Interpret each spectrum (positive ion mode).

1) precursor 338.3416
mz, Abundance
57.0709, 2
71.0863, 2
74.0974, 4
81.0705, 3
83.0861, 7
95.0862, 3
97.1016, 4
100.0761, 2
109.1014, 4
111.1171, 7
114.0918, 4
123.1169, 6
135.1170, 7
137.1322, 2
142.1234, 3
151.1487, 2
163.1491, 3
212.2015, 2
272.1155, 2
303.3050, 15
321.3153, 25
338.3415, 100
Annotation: C22H44NO+; most likely C22H43NO as [M+H]+. No structure assigned. Likely class: Fatty Acyls. Eluted at 1049 s.
Peak assignments: 57.0709: C4H9+; 71.0863: C5H11+; 74.0974: C4H12N+; 81.0705: C6H9+; 83.0861: C6H11+; 95.0862: C7H11+; 97.1016: C7H13+; 100.0761: C5H10NO+; 109.1014: C8H13+; 111.1171: C8H15+; 114.0918: C6H12NO+; 123.1169: C9H15+; 135.1170: C10H15+; 137.1322: C10H17+; 142.1234: C8H16NO+; 151.1487: C11H19+; 163.1491: C12H19+; 212.2015: C13H26NO+; 303.3050: C22H39+; 321.3153: C22H41O+; 338.3415: C22H44NO+ (precursor)

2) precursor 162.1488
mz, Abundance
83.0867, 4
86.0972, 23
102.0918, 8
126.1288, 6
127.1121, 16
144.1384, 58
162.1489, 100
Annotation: Ion formula C8H20NO2+; adduct and structure open. Eluted at 1054 s.
Peak assignments: 83.0867: C6H11+; 86.0972: C5H12N+; 102.0918: C5H12NO+; 126.1288: C8H16N+; 127.1121: C8H15O+; 144.1384: C8H18NO+; 162.1489: C8H20NO2+ (precursor)

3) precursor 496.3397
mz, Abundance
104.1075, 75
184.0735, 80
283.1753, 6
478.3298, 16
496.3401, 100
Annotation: [M+H]+ of LPC 16:0, C24H50NO7P (rule-based lipid annotation). Eluted at 1054 s.
Peak assignments: 104.1075: C5H14NO+; 478.3298: C24H49NO6P+; 496.3401: C24H51NO7P+ (precursor)

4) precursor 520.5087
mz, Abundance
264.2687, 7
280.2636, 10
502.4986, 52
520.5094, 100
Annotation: Ion formula C34H66NO2+; adduct and structure open. Likely class: Sphingolipids. Eluted at 1058 s.
Peak assignments: 264.2687: C18H34N+; 280.2636: C18H34NO+; 502.4986: C34H64NO+; 520.5094: C34H66NO2+ (precursor)

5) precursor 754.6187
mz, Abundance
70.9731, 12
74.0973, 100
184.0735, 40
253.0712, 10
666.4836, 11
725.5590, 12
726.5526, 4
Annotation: Unknown. Eluted at 1060 s.

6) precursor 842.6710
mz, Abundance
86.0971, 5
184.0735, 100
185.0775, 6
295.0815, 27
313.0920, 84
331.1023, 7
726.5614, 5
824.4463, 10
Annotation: Unknown. Eluted at 1063 s.

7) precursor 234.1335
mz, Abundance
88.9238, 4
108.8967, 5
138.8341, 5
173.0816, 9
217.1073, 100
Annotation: Ion formula C10H20NO5+; adduct and structure open. Eluted at 1063 s.
Peak assignments: 173.0816: C8H13O4+; 217.1073: C10H17O5+

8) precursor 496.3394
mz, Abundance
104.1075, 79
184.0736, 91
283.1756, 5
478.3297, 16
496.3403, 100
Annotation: Fragments are those of a lysophosphatidylcholine. Mass fits LPC 16:0, C24H50NO7P, as [M+H]+. Branching and the place of the chain on the backbone are not determined. Eluted at 1066 s.
Peak assignments: 104.1075: C5H14NO+; 478.3297: C24H49NO6P+; 496.3403: C24H51NO7P+ (precursor)

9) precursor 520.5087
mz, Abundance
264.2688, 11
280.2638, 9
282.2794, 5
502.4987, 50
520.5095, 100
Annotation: Ion formula C34H66NO2+; adduct and structure open. Eluted at 1069 s.
Peak assignments: 264.2688: C18H34N+; 280.2638: C18H34NO+; 282.2794: C18H36NO+; 502.4987: C34H64NO+; 520.5095: C34H66NO2+ (precursor)

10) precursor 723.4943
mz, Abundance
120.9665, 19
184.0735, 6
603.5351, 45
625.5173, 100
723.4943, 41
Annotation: C39H73NaO8P+; most likely C39H73O8P as [M+Na]+. No structure assigned. Likely class: Glycerophospholipids. Eluted at 1076 s.
Peak assignments: 603.5351: C37H72NaO4+; 625.5173: C39H70NaO4+; 723.4943: C39H73NaO8P+ (precursor)

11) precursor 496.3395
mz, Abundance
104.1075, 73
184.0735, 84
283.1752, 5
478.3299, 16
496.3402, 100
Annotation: lysophosphatidylcholine; LPC 16:0; C24H50NO7P; [M+H]+. Branching and the place of the chain on the backbone are not determined. Eluted at 1077 s.
Peak assignments: 104.1075: C5H14NO+; 478.3299: C24H49NO6P+; 496.3402: C24H51NO7P+ (precursor)

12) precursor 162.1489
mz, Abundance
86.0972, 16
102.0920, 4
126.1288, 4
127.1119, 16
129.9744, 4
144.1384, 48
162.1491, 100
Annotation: Ion formula C8H20NO2+; adduct and structure open. Eluted at 1077 s.
Peak assignments: 86.0972: C5H12N+; 102.0920: C5H12NO+; 126.1288: C8H16N+; 127.1119: C8H15O+; 144.1384: C8H18NO+; 162.1491: C8H20NO2+ (precursor)

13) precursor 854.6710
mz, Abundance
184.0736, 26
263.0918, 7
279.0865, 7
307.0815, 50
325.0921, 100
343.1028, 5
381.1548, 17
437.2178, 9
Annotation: No confident match or formula. Eluted at 1081 s.

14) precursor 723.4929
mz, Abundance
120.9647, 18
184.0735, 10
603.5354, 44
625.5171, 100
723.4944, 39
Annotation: C39H73NaO8P+; most likely C39H73O8P as [M+Na]+. No structure assigned. Likely class: Glycerophospholipids. Eluted at 1086 s.
Peak assignments: 603.5354: C37H72NaO4+; 625.5171: C39H70NaO4+; 723.4944: C39H73NaO8P+ (precursor)

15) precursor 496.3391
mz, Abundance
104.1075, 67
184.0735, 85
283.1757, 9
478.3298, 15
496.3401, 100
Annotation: Level 3: LPC 16:0 | C24H50NO7P | [M+H]+. Eluted at 1087 s.
Peak assignments: 104.1075: C5H14NO+; 478.3298: C24H49NO6P+; 496.3401: C24H51NO7P+ (precursor)

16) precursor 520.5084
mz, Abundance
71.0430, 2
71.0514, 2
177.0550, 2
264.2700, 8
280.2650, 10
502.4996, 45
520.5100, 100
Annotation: Ion formula C34H66NO2+; adduct and structure open. Eluted at 1091 s.
Peak assignments: 264.2700: C18H34N+; 280.2650: C18H34NO+; 502.4996: C34H64NO+; 520.5100: C34H66NO2+ (precursor)

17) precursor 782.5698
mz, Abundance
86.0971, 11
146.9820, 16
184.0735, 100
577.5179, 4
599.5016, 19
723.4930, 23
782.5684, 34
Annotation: Ion formula C42H82NNaO8P+; adduct and structure open. Likely class: Glycerophospholipids. Eluted at 1097 s.
Peak assignments: 86.0971: C5H12N+; 146.9820: C2H5NaO4P+; 577.5179: C35H70NaO4+; 599.5016: C37H68NaO4+; 723.4930: C39H73NaO8P+; 782.5684: C42H82NNaO8P+ (precursor)

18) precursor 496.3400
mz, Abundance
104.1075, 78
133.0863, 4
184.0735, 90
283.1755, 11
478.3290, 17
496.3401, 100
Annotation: LPC 16:0, C24H50NO7P, [M+H]+; lysophosphatidylcholine by its class-specific fragments. Eluted at 1100 s.
Peak assignments: 104.1075: C5H14NO+; 478.3290: C24H49NO6P+; 496.3401: C24H51NO7P+ (precursor)

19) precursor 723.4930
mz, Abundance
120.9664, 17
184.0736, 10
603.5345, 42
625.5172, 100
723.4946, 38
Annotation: C39H73NaO8P+; most likely C39H73O8P as [M+Na]+. No structure assigned. Likely class: Glycerophospholipids. Eluted at 1100 s.
Peak assignments: 603.5345: C37H72NaO4+; 625.5172: C39H70NaO4+; 723.4946: C39H73NaO8P+ (precursor)

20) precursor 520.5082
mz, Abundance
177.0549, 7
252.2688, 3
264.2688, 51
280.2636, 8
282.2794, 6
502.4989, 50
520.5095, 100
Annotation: Ion formula C34H66NO2+; adduct and structure open. Likely class: Sphingolipids. Eluted at 1101 s.
Peak assignments: 252.2688: C17H34N+; 264.2688: C18H34N+; 280.2636: C18H34NO+; 282.2794: C18H36NO+; 502.4989: C34H64NO+; 520.5095: C34H66NO2+ (precursor)

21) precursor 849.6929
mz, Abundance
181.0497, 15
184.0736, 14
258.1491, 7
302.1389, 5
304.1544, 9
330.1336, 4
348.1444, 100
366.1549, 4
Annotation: No annotation. Eluted at 1106 s.

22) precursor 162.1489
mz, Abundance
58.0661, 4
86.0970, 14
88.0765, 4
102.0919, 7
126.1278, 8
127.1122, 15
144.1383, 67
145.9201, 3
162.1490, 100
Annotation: Ion formula C8H20NO2+; adduct and structure open. Eluted at 1107 s.
Peak assignments: 58.0661: C3H8N+; 86.0970: C5H12N+; 88.0765: C4H10NO+; 102.0919: C5H12NO+; 126.1278: C8H16N+; 127.1122: C8H15O+; 144.1383: C8H18NO+; 162.1490: C8H20NO2+ (precursor)

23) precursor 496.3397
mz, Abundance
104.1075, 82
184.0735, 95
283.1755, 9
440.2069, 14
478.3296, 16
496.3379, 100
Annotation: Level 3: LPC 16:0 | C24H50NO7P | [M+H]+. Eluted at 1111 s.
Peak assignments: 104.1075: C5H14NO+; 478.3296: C24H49NO6P+; 496.3379: C24H51NO7P+ (precursor)

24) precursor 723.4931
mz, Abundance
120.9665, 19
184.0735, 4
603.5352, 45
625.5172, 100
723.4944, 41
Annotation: C39H73NaO8P+; most likely C39H73O8P as [M+Na]+. No structure assigned. Eluted at 1111 s.
Peak assignments: 603.5352: C37H72NaO4+; 625.5172: C39H70NaO4+; 723.4944: C39H73NaO8P+ (precursor)

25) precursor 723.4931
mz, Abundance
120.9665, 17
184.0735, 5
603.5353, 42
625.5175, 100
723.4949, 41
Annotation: C39H73NaO8P+; most likely C39H73O8P as [M+Na]+. No structure assigned. Likely class: Glycerophospholipids. Eluted at 1122 s.
Peak assignments: 603.5353: C37H72NaO4+; 625.5175: C39H70NaO4+; 723.4949: C39H73NaO8P+ (precursor)

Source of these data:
Mass spectrometer: Q Exactive
Material: lipid standard mix
Run type: standard
Dataset: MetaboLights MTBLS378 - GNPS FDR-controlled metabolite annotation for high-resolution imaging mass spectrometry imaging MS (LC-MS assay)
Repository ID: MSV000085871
